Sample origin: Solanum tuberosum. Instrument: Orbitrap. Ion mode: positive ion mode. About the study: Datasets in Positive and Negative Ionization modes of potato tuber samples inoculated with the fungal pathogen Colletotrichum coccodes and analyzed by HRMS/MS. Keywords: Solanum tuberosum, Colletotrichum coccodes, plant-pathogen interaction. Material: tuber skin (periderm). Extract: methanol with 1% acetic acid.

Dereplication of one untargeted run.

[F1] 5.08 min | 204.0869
# large [over 40%]
60.0453 [C2H6NO+], 204.0866 [precursor]
# medium [10 to 40%]
84.0450 [C4H6NO+], 96.0449 [C5H6NO+], 97.0289 [C5H5O2+], 114.0552 [C5H8NO2+ (C3H6O3 lost)], 126.0550 [C6H8NO2+ (C2H6O3 lost)]
# small [up to 10%]
68.0503 [C4H6N+], 85.0291 [C4H5O2+], 138.0549 [C7H8NO2+ (CH6O3 lost)]
Result: Composition C8H14NO5+; not identified further. Likely class: Organooxygen compounds.

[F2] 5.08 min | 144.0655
# large [over 40%]
85.0291 [C4H5O2+ (C2H5NO lost)], 144.0655 [precursor]
# medium [10 to 40%]
60.0453, 79.0186 [C5H3O+ (CH7NO2 lost)], 84.0451, 84.9604, 88.0238, 98.0969, 126.0550
# small [up to 10%]
72.0816
Result: Composition C6H10NO3+; not identified further. Another ion of the same compound would help confirm this.

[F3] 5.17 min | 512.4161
# large [over 40%]
89.0604 [C4H9O2+], 133.0862 [C6H13O3+], 327.2014 [C14H31O8+]
# medium [10 to 40%]
177.1124 [C8H17O4+], 512.4130 [precursor]
# small [up to 10%]
68.0996, 189.1487 [C10H21O3+]
Result: C26H58NO8+; most likely C26H54O8 as [M+NH4]+. No structure assigned. Likely class: Organooxygen compounds.
Candidates for C26H54O8 [M+NH4]+, with the chance of each: 0.30 Dodecylheptaglycol, CCCCCCCCCCCCOCCOCCOCCOCCOCCOCCOCCO | 0.05 CCCCCCCCCCC(C)OCCOCCOCCOCCOCCOCCOCCO (in silico) | 0.65 something else

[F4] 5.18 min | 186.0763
# large [over 40%]
85.0292 [C4H5O2+], 114.0554 [C5H8NO2+ (C3H4O2 lost)], 126.0553 [C6H8NO2+ (C2H4O2 lost)]
# medium [10 to 40%]
186.0763 [precursor]
# small [up to 10%]
57.0345, 84.0452 [C4H6NO+], 99.0447, 113.0480, 127.0394 [C6H7O3+ (C2H5NO lost)], 145.0498 [C6H9O4+ (C2H3N lost)]
Result: Composition C8H12NO4+; not identified further.

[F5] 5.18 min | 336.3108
# large [over 40%]
89.0604, 151.0967 [C6H15O4+]
# medium [10 to 40%]
133.0861
# small [up to 10%]
57.0708 [C4H9+], 59.0143, 73.0293 [C3H5O2+], 107.0708 [C4H11O3+], 217.7485, 260.1543, 322.8585
Result: Triethylene Glycol Monododecyl Ether, CCCCCCCCCCCCOCCOCCOCCO or a close isomer (C18H38O4, [M+NH4]+). Likely class: Organooxygen compounds.
Candidates for C18H38O4 [M+NH4]+, with the chance of each: 0.38 Triethylene Glycol Monododecyl Ether, CCCCCCCCCCCCOCCOCCOCCO | 0.05 2-[2-(2-dodecan-2-yloxyethoxy)ethoxy]ethanol, CCCCCCCCCCC(C)OCCOCCOCCO | 0.04 2-[2-(2-dodecan-3-yloxyethoxy)ethoxy]ethanol, CCCCCCCCCC(CC)OCCOCCOCCO | 0.53 something else

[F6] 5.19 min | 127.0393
# large [over 40%]
127.0391 [precursor]
# medium [10 to 40%]
55.0187 [C3H3O+ (C3H4O2 lost)], 69.0343 [C4H5O+ (C2H2O2 lost)], 71.0499 [C4H7O+ (C2O2 lost)], 81.0342 [C5H5O+ (CH2O2 lost)], 99.0445 [C5H7O2+ (CO lost)], 109.0287 [C6H5O2+ (H2O lost)]
# small [up to 10%]
53.0394 [C4H5+ (C2H2O3 lost)], 57.0343 [C3H5O+ (C3H2O2 lost)], 84.9603
Result: Composition C6H7O3+; not identified further.

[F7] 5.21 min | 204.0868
# large [over 40%]
60.0452 [C2H6NO+], 204.0864 [precursor]
# medium [10 to 40%]
84.0450 [C4H6NO+], 85.0291 [C4H5O2+], 96.0448 [C5H6NO+], 97.0288 [C5H5O2+], 114.0551 [C5H8NO2+ (C3H6O3 lost)], 126.0549 [C6H8NO2+ (C2H6O3 lost)]
# small [up to 10%]
138.0551 [C7H8NO2+ (CH6O3 lost)], 168.0649 [C8H10NO3+ (2 H2O lost)]
Result: Composition C8H14NO5+; not identified further. Likely class: Organooxygen compounds.

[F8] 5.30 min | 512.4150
# large [over 40%]
89.0605 [C4H9O2+], 133.0863 [C6H13O3+], 327.2019 [C14H31O8+]
# medium [10 to 40%]
177.1126 [C8H17O4+], 512.4174 [precursor]
# small [up to 10%]
87.0448 [C4H7O2+], 107.0708, 239.1475, 283.1776, 495.3907
Result: C26H58NO8+; most likely C26H54O8 as [M+NH4]+. No structure assigned. Likely class: Organooxygen compounds.
Candidates for C26H54O8 [M+NH4]+, with the chance of each: 0.30 Dodecylheptaglycol, CCCCCCCCCCCCOCCOCCOCCOCCOCCOCCOCCO | 0.05 CCCCCCCCCCC(C)OCCOCCOCCOCCOCCOCCOCCO (in silico) | 0.65 something else

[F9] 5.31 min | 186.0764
# large [over 40%]
85.0292 [C4H5O2+], 114.0554 [C5H8NO2+ (C3H4O2 lost)], 126.0553 [C6H8NO2+ (C2H4O2 lost)]
# medium [10 to 40%]
186.0764 [precursor]
# small [up to 10%]
84.0452 [C4H6NO+], 99.0447 [C5H7O2+ (C3H5NO2 lost)], 113.0474, 117.9799, 127.0394 [C6H7O3+ (C2H5NO lost)], 145.0499 [C6H9O4+ (C2H3N lost)]
Result: Composition C8H12NO4+; not identified further.

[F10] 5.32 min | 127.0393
# large [over 40%]
109.0285 [C6H5O2+ (H2O lost)], 127.0389 [precursor]
# medium [10 to 40%]
69.0341 [C4H5O+ (C2H2O2 lost)], 71.0498 [C4H7O+ (C2O2 lost)], 81.0341 [C5H5O+ (CH2O2 lost)], 99.0443 [C5H7O2+ (CO lost)]
# small [up to 10%]
53.0394 [C4H5+ (C2H2O3 lost)], 55.0187 [C3H3O+ (C3H4O2 lost)], 57.0342 [C3H5O+ (C3H2O2 lost)], 109.0761
Result: Composition C6H7O3+; not identified further.

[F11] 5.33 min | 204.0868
# large [over 40%]
60.0454 [C2H6NO+], 204.0868 [precursor]
# medium [10 to 40%]
84.0451 [C4H6NO+], 96.0450 [C5H6NO+], 97.0290 [C5H5O2+], 114.0554 [C5H8NO2+ (C3H6O3 lost)], 126.0553 [C6H8NO2+ (C2H6O3 lost)]
# small [up to 10%]
85.0293 [C4H5O2+], 138.0551 [C7H8NO2+ (CH6O3 lost)], 168.0656 [C8H10NO3+ (2 H2O lost)]
Result: Composition C8H14NO5+; not identified further. Likely class: Organooxygen compounds.

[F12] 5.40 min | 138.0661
# large [over 40%]
111.0555 [C5H7N2O+ (HCN lost)], 138.0658 [precursor]
# medium [10 to 40%]
55.9353, 70.0295 [C3H4NO+ (C3H4N2 lost)], 97.0401 [C4H5N2O+ (C2H3N lost)]
# small [up to 10%]
69.0454 [C3H5N2+ (C3H3NO lost)], 96.0561, 97.0768, 110.0603, 128.9507
Result: Composition C6H8N3O+; not identified further.

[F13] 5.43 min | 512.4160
# large [over 40%]
89.0605 [C4H9O2+], 133.0864 [C6H13O3+], 327.2018 [C14H31O8+]
# medium [10 to 40%]
512.4188 [precursor]
# small [up to 10%]
59.0501, 59.9799, 87.0451 [C4H7O2+], 177.1123 [C8H17O4+], 271.9788, 495.3914 [C26H55O8+ (NH3 lost)]
Result: C26H58NO8+; most likely C26H54O8 as [M+NH4]+. No structure assigned. Likely class: Organooxygen compounds.
Candidates for C26H54O8 [M+NH4]+, with the chance of each: 0.30 Dodecylheptaglycol, CCCCCCCCCCCCOCCOCCOCCOCCOCCOCCOCCO | 0.05 CCCCCCCCCCC(C)OCCOCCOCCOCCOCCOCCOCCO (in silico) | 0.65 something else

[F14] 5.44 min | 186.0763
# large [over 40%]
85.0291 [C4H5O2+], 114.0552 [C5H8NO2+ (C3H4O2 lost)], 126.0551 [C6H8NO2+ (C2H4O2 lost)]
# medium [10 to 40%]
186.0761 [precursor]
# small [up to 10%]
84.0451 [C4H6NO+], 99.0444 [C5H7O2+ (C3H5NO2 lost)], 117.9807, 121.9662, 127.0390 [C6H7O3+ (C2H5NO lost)], 145.0498 [C6H9O4+ (C2H3N lost)]
Result: Composition C8H12NO4+; not identified further.

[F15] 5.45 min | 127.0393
# large [over 40%]
109.0289 [C6H5O2+ (H2O lost)], 127.0393 [precursor]
# medium [10 to 40%]
55.0188 [C3H3O+ (C3H4O2 lost)], 69.0344 [C4H5O+ (C2H2O2 lost)], 71.0500 [C4H7O+ (C2O2 lost)], 81.0343 [C5H5O+ (CH2O2 lost)], 99.0446 [C5H7O2+ (CO lost)]
# small [up to 10%]
53.0395 [C4H5+ (C2H2O3 lost)], 84.9604, 109.0765
Result: Composition C6H7O3+; not identified further.

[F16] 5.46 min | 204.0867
# large [over 40%]
60.0454 [C2H6NO+], 114.0554 [C5H8NO2+ (C3H6O3 lost)], 204.0870 [precursor]
# medium [10 to 40%]
84.0452 [C4H6NO+], 85.0291 [C4H5O2+], 96.0451 [C5H6NO+], 97.0291 [C5H5O2+], 126.0553 [C6H8NO2+ (C2H6O3 lost)]
# small [up to 10%]
68.0504 [C4H6N+], 138.0550 [C7H8NO2+ (CH6O3 lost)]
Result: Composition C8H14NO5+; not identified further. Likely class: Organooxygen compounds.

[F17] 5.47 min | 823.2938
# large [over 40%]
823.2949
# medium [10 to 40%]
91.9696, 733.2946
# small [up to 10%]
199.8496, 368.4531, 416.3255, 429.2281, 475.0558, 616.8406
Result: Not annotated.

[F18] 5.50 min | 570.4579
# large [over 40%]
89.0604 [C4H9O2+], 133.0862 [C6H13O3+], 371.2281 [C16H35O9+]
# medium [10 to 40%]
177.1123 [C8H17O4+], 570.4537 [precursor]
# small [up to 10%]
87.0448 [C4H7O2+], 143.1004, 187.8028, 251.3108, 454.8038
Result: C29H64NO9+; most likely C29H60O9 as [M+NH4]+. No structure assigned. Likely class: Organooxygen compounds.
Candidates for C29H60O9 [M+NH4]+, with the chance of each: 0.26 CCCCCCCCCCCC(C)OCCOCCOCCOCCOCCOCCOCCOCCO | 0.14 CCCCCCCCCCCCCOCCOCCOCCOCCOCCOCCOCCOCCO | 0.04 CCCCCCCCCCC(CC)OCCOCCOCCOCCOCCOCCOCCOCCO (in silico) | 0.03 CCCCCCC(CCCCCC)OCCOCCOCCOCCOCCOCCOCCOCCO (in silico) | 0.53 something else

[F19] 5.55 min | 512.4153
# large [over 40%]
89.0602 [C4H9O2+], 133.0859 [C6H13O3+], 327.2009 [C14H31O8+]
# medium [10 to 40%]
177.1121 [C8H17O4+], 512.4142 [precursor]
# small [up to 10%]
57.0707, 107.0705 [C4H11O3+], 239.1479, 283.1729, 495.3861
Result: C26H58NO8+; most likely C26H54O8 as [M+NH4]+. No structure assigned. Likely class: Organooxygen compounds.
Candidates for C26H54O8 [M+NH4]+, with the chance of each: 0.30 Dodecylheptaglycol, CCCCCCCCCCCCOCCOCCOCCOCCOCCOCCOCCO | 0.05 CCCCCCCCCCC(C)OCCOCCOCCOCCOCCOCCOCCO (in silico) | 0.65 something else

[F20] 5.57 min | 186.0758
# large [over 40%]
85.0289 [C4H5O2+], 114.0551 [C5H8NO2+ (C3H4O2 lost)], 126.0549 [C6H8NO2+ (C2H4O2 lost)]
# medium [10 to 40%]
186.0758 [precursor]
# small [up to 10%]
84.0451 [C4H6NO+], 99.0445 [C5H7O2+ (C3H5NO2 lost)], 117.9809, 121.9663, 127.0387 [C6H7O3+ (C2H5NO lost)], 145.0495 [C6H9O4+ (C2H3N lost)]
Result: Composition C8H12NO4+; not identified further.

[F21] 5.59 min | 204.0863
# large [over 40%]
60.0452 [C2H6NO+], 96.0448 [C5H6NO+], 114.0551 [C5H8NO2+ (C3H6O3 lost)], 126.0549 [C6H8NO2+ (C2H6O3 lost)], 204.0864 [precursor]
# medium [10 to 40%]
68.0502 [C4H6N+], 84.0449 [C4H6NO+], 97.0288 [C5H5O2+], 138.0549 [C7H8NO2+ (CH6O3 lost)], 168.0652 [C8H10NO3+ (2 H2O lost)]
Result: Composition C8H14NO5+; not identified further. Likely class: Organooxygen compounds.

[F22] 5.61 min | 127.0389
# large [over 40%]
127.0390 [precursor]
# medium [10 to 40%]
55.0187 [C3H3O+ (C3H4O2 lost)], 69.0341 [C4H5O+ (C2H2O2 lost)], 71.0499 [C4H7O+ (C2O2 lost)], 81.0341 [C5H5O+ (CH2O2 lost)], 99.0445 [C5H7O2+ (CO lost)], 109.0286 [C6H5O2+ (H2O lost)]
# small [up to 10%]
53.0394 [C4H5+ (C2H2O3 lost)], 57.0343 [C3H5O+ (C3H2O2 lost)], 97.0288 [C5H5O2+ (CH2O lost)]
Result: Composition C6H7O3+; not identified further.

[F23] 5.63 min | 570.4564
# large [over 40%]
89.0602 [C4H9O2+], 133.0858 [C6H13O3+], 371.2267
# medium [10 to 40%]
177.1118 [C8H17O4+], 570.4566 [precursor]
# small [up to 10%]
57.0707, 87.0445, 107.0709, 553.4322
Result: C29H64NO9+; most likely C29H60O9 as [M+NH4]+. No structure assigned. Likely class: Organooxygen compounds.
Candidates for C29H60O9 [M+NH4]+, with the chance of each: 0.26 CCCCCCCCCCCC(C)OCCOCCOCCOCCOCCOCCOCCOCCO | 0.14 CCCCCCCCCCCCCOCCOCCOCCOCCOCCOCCOCCOCCO | 0.04 CCCCCCCCCCC(CC)OCCOCCOCCOCCOCCOCCOCCOCCO (in silico) | 0.03 CCCCCCC(CCCCCC)OCCOCCOCCOCCOCCOCCOCCOCCO (in silico) | 0.53 something else

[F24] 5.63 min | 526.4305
# large [over 40%]
89.0602, 133.0858, 327.2007 [C14H31O8+]
# medium [10 to 40%]
526.4309 [precursor]
# small [up to 10%]
87.0445, 177.1119, 509.4046
Result: C27H60NO8+; most likely C27H56O8 as [M+NH4]+. No structure assigned. Likely class: Organooxygen compounds.
Candidates for C27H56O8 [M+NH4]+, with the chance of each: 0.19 CCCCCCCCCCCCCOCCOCCOCCOCCOCCOCCOCCO | 0.10 CCCCCCCCCCCC(C)OCCOCCOCCOCCOCCOCCOCCO (in silico) | 0.71 something else

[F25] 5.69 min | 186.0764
# large [over 40%]
85.0292 [C4H5O2+], 114.0555 [C5H8NO2+ (C3H4O2 lost)], 126.0554 [C6H8NO2+ (C2H4O2 lost)]
# medium [10 to 40%]
186.0764 [precursor]
# small [up to 10%]
84.0452 [C4H6NO+], 116.9723, 117.9811, 121.9665, 127.0394 [C6H7O3+ (C2H5NO lost)], 145.0497 [C6H9O4+ (C2H3N lost)]
Result: Composition C8H12NO4+; not identified further.

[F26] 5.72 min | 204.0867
# large [over 40%]
60.0454 [C2H6NO+], 96.0451 [C5H6NO+], 97.0291 [C5H5O2+], 114.0555 [C5H8NO2+ (C3H6O3 lost)], 126.0554 [C6H8NO2+ (C2H6O3 lost)], 204.0871 [precursor]
# medium [10 to 40%]
68.0505 [C4H6N+], 84.0453 [C4H6NO+], 85.0294 [C4H5O2+], 138.0552 [C7H8NO2+ (CH6O3 lost)]
Result: Composition C8H14NO5+; not identified further. Likely class: Organooxygen compounds.

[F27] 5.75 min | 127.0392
# large [over 40%]
109.0289 [C6H5O2+ (H2O lost)], 127.0393 [precursor]
# medium [10 to 40%]
55.0189 [C3H3O+ (C3H4O2 lost)], 69.0344 [C4H5O+ (C2H2O2 lost)], 71.0500 [C4H7O+ (C2O2 lost)], 81.0343 [C5H5O+ (CH2O2 lost)], 99.0447 [C5H7O2+ (CO lost)]
# small [up to 10%]
53.0395 [C4H5+ (C2H2O3 lost)], 57.0343 [C3H5O+ (C3H2O2 lost)], 97.0290 [C5H5O2+ (CH2O lost)]
Result: Composition C6H7O3+; not identified further.

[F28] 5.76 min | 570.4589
# large [over 40%]
89.0604 [C4H9O2+], 133.0861 [C6H13O3+], 371.2274 [C16H35O9+]
# medium [10 to 40%]
177.1117 [C8H17O4+], 570.4568 [precursor]
# small [up to 10%]
57.0709, 87.0447 [C4H7O2+], 107.0707, 371.1799, 553.4277
Result: C29H64NO9+; most likely C29H60O9 as [M+NH4]+. No structure assigned. Likely class: Organooxygen compounds.
Candidates for C29H60O9 [M+NH4]+, with the chance of each: 0.26 CCCCCCCCCCCC(C)OCCOCCOCCOCCOCCOCCOCCOCCO | 0.14 CCCCCCCCCCCCCOCCOCCOCCOCCOCCOCCOCCOCCO | 0.04 CCCCCCCCCCC(CC)OCCOCCOCCOCCOCCOCCOCCOCCO (in silico) | 0.03 CCCCCCC(CCCCCC)OCCOCCOCCOCCOCCOCCOCCOCCO (in silico) | 0.53 something else

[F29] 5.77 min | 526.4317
# large [over 40%]
89.0603, 133.0860, 327.2011 [C14H31O8+]
# medium [10 to 40%]
177.1122, 526.4296 [precursor]
# small [up to 10%]
87.0448, 107.0707, 239.1490, 283.1746, 509.4033
Result: C27H60NO8+; most likely C27H56O8 as [M+NH4]+. No structure assigned. Likely class: Organooxygen compounds.
Candidates for C27H56O8 [M+NH4]+, with the chance of each: 0.19 CCCCCCCCCCCCCOCCOCCOCCOCCOCCOCCOCCO | 0.10 CCCCCCCCCCCC(C)OCCOCCOCCOCCOCCOCCOCCO (in silico) | 0.71 something else

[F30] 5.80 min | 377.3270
# large [over 40%]
89.0607, 195.1234 [C8H19O5+]
# medium [10 to 40%]
107.0710 [C4H11O3+], 133.0865
# small [up to 10%]
55.0360, 70.9333, 102.0671, 135.0801 [C9H11O+], 151.0967 [C6H15O4+], 233.2054
Result: C21H45O5+; most likely C21H44O5 as [M+H]+. No structure assigned. Likely class: Organooxygen compounds.
Candidates for C21H44O5 [M+H]+, with the chance of each: 0.40 2-[2-[2-(2-tridecoxyethoxy)ethoxy]ethoxy]ethanol, CCCCCCCCCCCCCOCCOCCOCCOCCO | 0.03 2-[2-[2-[2-(11-methyldodecoxy)ethoxy]ethoxy]ethoxy]ethanol, CC(C)CCCCCCCCCCOCCOCCOCCOCCO | 0.57 something else

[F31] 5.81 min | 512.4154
# large [over 40%]
89.0603 [C4H9O2+], 133.0859 [C6H13O3+], 327.2010 [C14H31O8+]
# medium [10 to 40%]
177.1118 [C8H17O4+], 512.4182 [precursor]
# small [up to 10%]
107.0706 [C4H11O3+], 283.1756 [C12H27O7+], 480.5707, 495.3868
Result: C26H58NO8+; most likely C26H54O8 as [M+NH4]+. No structure assigned. Likely class: Organooxygen compounds.
Candidates for C26H54O8 [M+NH4]+, with the chance of each: 0.30 Dodecylheptaglycol, CCCCCCCCCCCCOCCOCCOCCOCCOCCOCCOCCO | 0.05 CCCCCCCCCCC(C)OCCOCCOCCOCCOCCOCCOCCO (in silico) | 0.65 something else

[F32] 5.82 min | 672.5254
# large [over 40%]
89.0603 [C4H9O2+], 133.0860 [C6H13O3+]
# medium [10 to 40%]
177.1122 [C8H17O4+], 459.2794 [C20H43O11+], 672.5264 [precursor]
# small [up to 10%]
87.0448 [C4H7O2+], 107.0704 [C4H11O3+], 131.0701, 459.2209
Result: C34H74NO11+; most likely C34H70O11 as [M+NH4]+. No structure assigned. Likely class: Organooxygen compounds.
Candidates for C34H70O11 [M+NH4]+, with the chance of each: 0.28 CCCCCCCCCCCCCCOCCOCCOCCOCCOCCOCCOCCOCCOCCOCCO | 0.05 CCCCCCCCCCCCC(C)OCCOCCOCCOCCOCCOCCOCCOCCOCCOCCO (in silico) | 0.67 something else

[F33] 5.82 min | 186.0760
# large [over 40%]
85.0291 [C4H5O2+], 114.0553 [C5H8NO2+ (C3H4O2 lost)], 126.0552 [C6H8NO2+ (C2H4O2 lost)]
# medium [10 to 40%]
121.9664, 186.0761 [precursor]
# small [up to 10%]
84.0452 [C4H6NO+], 116.9727, 117.9810, 127.0396 [C6H7O3+ (C2H5NO lost)], 145.0495 [C6H9O4+ (C2H3N lost)]
Result: Composition C8H12NO4+; not identified further.

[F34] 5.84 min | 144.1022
# large [over 40%]
85.0292 [C4H5O2+ (C3H9N lost)], 98.0971 [C6H12N+ (CH2O2 lost)]
# medium [10 to 40%]
60.0454 [C2H6NO+ (C5H8O lost)], 72.0818 [C4H10N+ (C3H4O2 lost)], 84.0452 [C4H6NO+ (C3H8O lost)], 88.0240, 116.9725, 126.0554, 144.1021 [precursor]
# small [up to 10%]
98.0608 [C5H8NO+ (C2H6O lost)]
Result: Composition C7H14NO2+; not identified further.

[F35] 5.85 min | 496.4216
# large [over 40%]
89.0606, 133.0864, 283.1756 [C12H27O7+]
# small [up to 10%]
71.0866, 87.0451 [C4H7O2+], 103.0398 [C4H7O3+], 107.0710, 177.1132, 283.2053, 496.4263 [precursor]
Result: C26H58NO7+; most likely C26H54O7 as [M+NH4]+. No structure assigned. Likely class: Organooxygen compounds.
Candidates for C26H54O7 [M+NH4]+, with the chance of each: 0.30 3,6,9,12,15,18-Hexaoxadotriacontan-1-ol, CCCCCCCCCCCCCCOCCOCCOCCOCCOCCOCCO | 0.07 CCCCCCCCCCCCC(C)OCCOCCOCCOCCOCCOCCO (in silico) | 0.63 something else

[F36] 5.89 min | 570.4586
# large [over 40%]
89.0605 [C4H9O2+], 133.0863 [C6H13O3+], 371.2281 [C16H35O9+]
# medium [10 to 40%]
177.1125 [C8H17O4+], 570.4600 [precursor]
# small [up to 10%]
87.0447, 107.0713 [C4H11O3+], 327.2039, 553.4296
Result: C29H64NO9+; most likely C29H60O9 as [M+NH4]+. No structure assigned. Likely class: Organooxygen compounds.
Candidates for C29H60O9 [M+NH4]+, with the chance of each: 0.26 CCCCCCCCCCCC(C)OCCOCCOCCOCCOCCOCCOCCOCCO | 0.14 CCCCCCCCCCCCCOCCOCCOCCOCCOCCOCCOCCOCCO | 0.04 CCCCCCCCCCC(CC)OCCOCCOCCOCCOCCOCCOCCOCCO (in silico) | 0.03 CCCCCCC(CCCCCC)OCCOCCOCCOCCOCCOCCOCCOCCO (in silico) | 0.53 something else

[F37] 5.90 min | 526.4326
# large [over 40%]
89.0605, 133.0864, 327.2021 [C14H31O8+]
# medium [10 to 40%]
177.1128, 526.4335 [precursor]
# small [up to 10%]
57.0709, 87.0449, 107.0710, 239.1497, 509.4036
Result: C27H60NO8+; most likely C27H56O8 as [M+NH4]+. No structure assigned. Likely class: Organooxygen compounds.
Candidates for C27H56O8 [M+NH4]+, with the chance of each: 0.19 CCCCCCCCCCCCCOCCOCCOCCOCCOCCOCCOCCO | 0.10 CCCCCCCCCCCC(C)OCCOCCOCCOCCOCCOCCOCCO (in silico) | 0.71 something else

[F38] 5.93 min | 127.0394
# large [over 40%]
109.0291 [C6H5O2+ (H2O lost)], 127.0394 [precursor]
# medium [10 to 40%]
69.0345 [C4H5O+ (C2H2O2 lost)], 71.0501 [C4H7O+ (C2O2 lost)], 81.0343 [C5H5O+ (CH2O2 lost)], 99.0448 [C5H7O2+ (CO lost)]
# small [up to 10%]
53.0396 [C4H5+ (C2H2O3 lost)], 55.0189, 57.0345 [C3H5O+ (C3H2O2 lost)], 85.0292 [C4H5O2+ (C2H2O lost)]
Result: Composition C6H7O3+; not identified further.
